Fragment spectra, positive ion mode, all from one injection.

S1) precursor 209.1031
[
• 149.0708/25 C8H9N2O+
• 175.0500/11
• 192.0765/100 C9H10N3O2+
• 193.0800/12
• 209.1029/4 precursor
]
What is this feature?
Ion formula C9H13N4O2+; adduct and structure open. Confidence 1.00. Elutes at 49 s.

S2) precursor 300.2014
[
• 89.0602/100 C4H9O2+ (*CCOCCO)
• 90.0642/4
• 102.0924/5
• 123.0927/4
• 133.0859/66
• 151.0882/11
• 177.1146/24
• 243.0886/10
• 283.1750/59 C12H27O7+
• 284.1833/9
]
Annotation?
C12H26O7, seen as [M+NH4]+; assigned to Hexaethylene glycol, OCCOCCOCCOCCOCCOCCO. Confidence 0.92. Elutes at 89 s.
Chance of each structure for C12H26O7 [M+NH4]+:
  0.92 Hexaethylene glycol, OCCOCCOCCOCCOCCOCCO
  0.08 none of these

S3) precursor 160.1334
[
• 84.0449/2 C4H6NO+
• 84.0813/1 C5H10N+
• 84.9602/2
• 86.0969/2 C5H12N+
• 98.0604/2 C5H8NO+
• 100.0771/2 C5H10NO+
• 101.9502/1
• 102.0917/1 C5H12NO+
• 103.0405/3
• 113.9653/1
• 114.0915/1 C6H12NO+
• 116.0708/2 C5H10NO2+
• 116.1071/6 C6H14NO+
• 130.0863/1 C6H12NO2+
• 132.1019/1 C6H14NO2+
• 137.9727/1
• 156.9746/6
• 160.1330/100 precursor
]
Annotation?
Ion formula C8H18NO2+; adduct and structure open. Confidence 0.99. Elutes at 20 s.

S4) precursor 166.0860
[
• 84.9602/7
• 103.0545/4 C8H7+
• 120.0809/100 C8H10N+ phenylalanine immonium
• 121.0842/10
• 125.1074/8
• 126.0914/6
• 130.9818/9
• 144.9974/19
• 149.0707/9
]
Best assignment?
C9H11NO2, seen as [M+H]+; assigned to Phenylalanine, NC(Cc1ccccc1)C(=O)O. Confidence 0.92. Elutes at 33 s.
Chance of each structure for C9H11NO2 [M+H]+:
  0.92 Phenylalanine, NC(Cc1ccccc1)C(=O)O
  0.08 none of these

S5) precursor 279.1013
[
• 84.0457/40 C4H6NO+
• 84.9604/26
• 89.0603/25 C4H9O2+
• 104.0531/64 C4H10NS+
• 107.0716/24 C4H11O3+
• 130.0511/13 C5H8NO3+
• 133.0318/74 C5H9O2S+
• 149.0251/26 C8H5O3+
• 150.0582/100 C5H12NO2S+
• 155.0726/18
• 173.0811/23 C8H13O4+
• 193.1002/20 C7H17N2O2S+
• 208.0420/16 C10H10NO2S+
• 219.0762/73
• 233.0732/15
• 237.0868/29
• 262.0179/21
• 279.1033/20 precursor
]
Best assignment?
Ion C10H19N2O5S+, likely [M+H]+ of C10H18N2O5S; structure open. Class: Carboxylic acids and derivatives. Confidence 0.98. Elutes at 32 s.
Chance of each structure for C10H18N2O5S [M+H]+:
  0.11 gamma-Glutamylmethionine, CSCCC(NC(=O)CCC(N)C(=O)O)C(=O)O
  0.89 none of these

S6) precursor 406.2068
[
• 111.0456/9 C6H7O2+
• 155.0725/79
• 173.0835/44
• 179.9695/5
• 194.9376/5
• 217.1099/20
• 297.9413/5
• 389.1798/100 C18H29O9+
• 390.1929/25
]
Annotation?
Ion formula C18H32NO9+; adduct and structure open. Confidence 0.99. Elutes at 12 s.

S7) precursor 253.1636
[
• 85.0296/21 C4H5O2+
• 87.0454/19 C4H7O2+
• 89.0602/62 C4H9O2+
• 97.0296/11 C5H5O2+
• 103.0768/100 C5H11O2+
• 126.0234/12
• 133.0876/28
• 147.1027/8 C7H15O3+
• 154.9437/25
• 172.9521/68
• 181.9818/11
• 190.9653/22
• 192.0784/16
• 195.1402/9
• 199.9929/31
• 209.1053/8
• 209.1409/11 C9H21O5+
• 213.9259/30
]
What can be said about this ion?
Ion C11H25O6+, likely [M+H]+ of C11H24O6; structure open. Confidence 0.97. Elutes at 17 s.
Chance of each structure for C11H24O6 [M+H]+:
  0.20 2,5,8,11,14-Pentaoxahexadecan-16-ol, COCCOCCOCCOCCOCCO
  0.80 none of these

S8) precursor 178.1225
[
• 88.0229/2
• 91.0547/14 C7H7+
• 105.0349/2 C7H5O+
• 119.0493/44 C8H7O+
• 120.0542/4
• 121.0665/3 C8H9O+
• 137.0712/6
• 149.0728/2
• 154.9415/5
• 155.9746/4
• 161.0708/7
• 163.0500/5
• 172.9524/16
• 174.9849/13
• 178.1225/100 precursor
]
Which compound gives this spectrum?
Ion formula C11H16NO+; adduct and structure open. Confidence 1.00. Elutes at 90 s.

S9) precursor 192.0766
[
• 106.0654/11 C7H8N+
• 107.0738/4
• 107.9601/5
• 121.0760/9 C7H9N2+
• 124.0757/5 C7H10NO+
• 132.0443/4 C8H6NO+
• 134.0475/17
• 135.0439/21 C8H7O2+
• 141.9702/4
• 147.0552/28 C8H7N2O+
• 149.0708/100 C8H9N2O+
• 150.0749/10
• 167.9768/5
• 170.9728/8
• 175.0501/59 C9H7N2O2+
• 176.0534/7
• 188.9244/15
• 192.0766/62 precursor
]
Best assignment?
Ion formula C9H10N3O2+; adduct and structure open. Confidence 1.00. Elutes at 51 s.

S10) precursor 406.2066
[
• 83.0507/7 C5H7O+
• 111.0454/13 C6H7O2+
• 155.0701/90
• 156.0750/7
• 173.0833/42
• 217.1102/31
• 335.0458/8
• 389.1808/100 C18H29O9+
• 390.1902/30
]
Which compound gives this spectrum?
Ion formula C18H32NO9+; adduct and structure open. Class: Carboxylic acids and derivatives. Confidence 0.99. Elutes at 47 s.

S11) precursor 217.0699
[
• 83.0505/6 C5H7O+
• 89.0611/3
• 100.1124/3
• 101.0601/4 C5H9O2+
• 101.1169/3
• 111.0443/22 C6H7O2+
• 127.0754/3
• 129.0547/9
• 155.0701/39
• 156.0740/4
• 172.9524/5
• 173.0807/26 C7H10N4Na+
• 174.0845/3
• 190.9639/2
• 194.9434/5
• 199.0971/3
• 200.0428/10 C8H7N3NaO2+
• 217.0701/100 precursor
]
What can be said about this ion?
Ion formula C8H10N4NaO2+; adduct and structure open. This ion alone may not settle the call. Confidence 0.98. Elutes at 35 s.

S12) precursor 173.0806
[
• 83.0497/22 C5H7O+
• 100.0760/8
• 101.0600/26 C5H9O2+
• 105.9351/14
• 111.0443/46 C6H7O2+
• 114.0916/14
• 123.9455/15
• 128.1434/8
• 128.9508/31
• 129.0547/29 C6H9O3+
• 142.0394/7
• 146.9612/25
• 148.9770/8
• 149.9404/13
• 150.0275/7
• 155.0701/51
• 156.0739/6
• 173.0806/100 precursor
]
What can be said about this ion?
Ion formula C8H13O4+; adduct and structure open. Possibly formed in the source. Confidence 0.99. Elutes at 48 s.

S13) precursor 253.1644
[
• 89.0602/73 C4H9O2+
• 103.0757/100 C5H11O2+
• 104.0803/6
• 133.0859/34
• 147.1015/17 C7H15O3+
• 149.0728/6
• 175.0500/9
• 175.0890/6
• 192.0795/14
• 193.0617/5
• 193.1000/7
• 210.0869/5
• 236.1029/11
• 253.1651/10 precursor
]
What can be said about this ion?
Ion C11H25O6+, likely [M+H]+ of C11H24O6; structure open. Confidence 1.00. Elutes at 106 s.
Chance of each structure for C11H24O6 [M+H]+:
  0.19 2,5,8,11,14-Pentaoxahexadecan-16-ol, COCCOCCOCCOCCOCCO
  0.81 none of these

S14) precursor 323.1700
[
• 89.0610/6 C4H9O2+
• 103.0765/4 C5H11O2+
• 111.0444/34 C6H7O2+
• 129.0559/6 C6H9O3+
• 155.0703/56
• 156.0752/6
• 173.0808/68 C8H13O4+
• 199.0987/6
• 217.1068/100 C10H17O5+
• 218.1132/14
• 261.1359/5 C12H21O6+
• 299.0649/5
]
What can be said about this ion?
Ion formula C14H27O8+; adduct and structure open. Confidence 0.98. Elutes at 6 s.

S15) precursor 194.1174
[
• 89.0611/9
• 107.0507/5 C7H7O+
• 109.9590/3
• 133.0877/2
• 135.0440/53 C8H7O2+
• 136.0475/4
• 170.9732/5
• 172.9528/5
• 188.9251/3
• 190.9637/3
• 194.1174/100 precursor
]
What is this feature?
Ion formula C11H16NO2+; adduct and structure open. Confidence 0.99. Elutes at 92 s.

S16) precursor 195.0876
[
• 89.0602/12
• 135.0441/6
• 135.0552/21 C7H7N2O+
• 144.9973/4
• 161.0344/11
• 172.9523/8
• 172.9921/5
• 178.0610/100 C8H8N3O2+
• 179.0647/10
]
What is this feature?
Ion formula C8H11N4O2+; adduct and structure open. Confidence 1.00. Elutes at 36 s.
Chance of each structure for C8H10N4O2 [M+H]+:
  0.38 [3-(carbamoylamino)phenyl]urea, NC(=O)Nc1cccc(NC(N)=O)c1
  0.04 3-(2-carbamoylhydrazinyl)benzamide, NC(=O)NNc1cccc(C(N)=O)c1
  0.58 none of these

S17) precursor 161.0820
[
• 79.0297/12 C4H3N2+
• 92.0499/9 C6H6N+
• 93.0452/59 C5H5N2+
• 94.0404/5 C4H4N3+
• 95.0608/19 C5H7N2+
• 96.0448/24
• 107.0607/6 C6H7N2+
• 108.0559/7 C5H6N3+
• 111.0556/9
• 119.0605/19 C7H7N2+
• 120.0558/93 C6H6N3+
• 121.0642/26
• 134.0713/19 C7H8N3+
• 136.0504/4
• 161.0821/100 precursor
]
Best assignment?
Ion formula C8H9N4+; adduct and structure open. Confidence 1.00. Elutes at 9 s.

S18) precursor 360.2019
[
• 81.0712/4 C6H9+
• 102.0917/100 C5H12NO+
• 103.0962/7
• 123.1184/21 C9H15+
• 140.0699/5 C7H10NO2+
• 360.2015/48 precursor
]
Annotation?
Ion C17H30NO7+, likely [M+H]+ of C17H29NO7; structure open. Confidence 0.92. Elutes at 79 s.
Chance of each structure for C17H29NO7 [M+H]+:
  0.13 CC1(C)CC(OC(=O)CC(CC(=O)O)C(=O)O)CC(C)(C)N1CCO (in silico)
  0.87 none of these

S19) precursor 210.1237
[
• 149.0709/13 C8H9N2O+
• 160.0629/5
• 175.0864/84 C10H11N2O+
• 176.0900/10
• 192.0764/13
• 192.1132/7 C10H14N3O+
• 193.0969/100 C10H13N2O2+
• 194.1005/14
• 210.1237/28 precursor
]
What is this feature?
Ion C10H16N3O2+, likely [M+H]+ of C10H15N3O2; structure open. Class: Benzene and substituted derivatives. Confidence 0.99. Elutes at 33 s.

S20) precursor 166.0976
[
• 121.0761/11 C7H9N2+
• 124.0757/8 C7H10NO+
• 144.9974/5
• 149.0708/100 C8H9N2O+
• 150.0744/11
• 166.0973/6 precursor
]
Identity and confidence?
Ion C8H12N3O+, likely [M+H]+ of C8H11N3O; structure open. Confidence 0.82. Elutes at 27 s.
Chance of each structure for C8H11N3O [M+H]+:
  0.25 (3-amino-4-methylphenyl)urea, Cc1ccc(NC(N)=O)cc1N
  0.11 (5-amino-2-methylphenyl)urea, Cc1ccc(N)cc1NC(N)=O
  0.03 (3-amino-2-methylphenyl)urea, Cc1c(N)cccc1NC(N)=O
  0.61 none of these

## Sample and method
Organism or sample type: Homo sapiens
MS platform: Q Exactive
Preparation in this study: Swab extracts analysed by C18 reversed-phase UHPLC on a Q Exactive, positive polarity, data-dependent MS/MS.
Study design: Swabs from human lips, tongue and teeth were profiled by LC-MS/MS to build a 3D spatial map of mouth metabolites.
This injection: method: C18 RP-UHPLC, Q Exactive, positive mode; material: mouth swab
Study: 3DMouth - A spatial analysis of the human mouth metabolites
Tags: Human, Swab, Mouth, Teeth
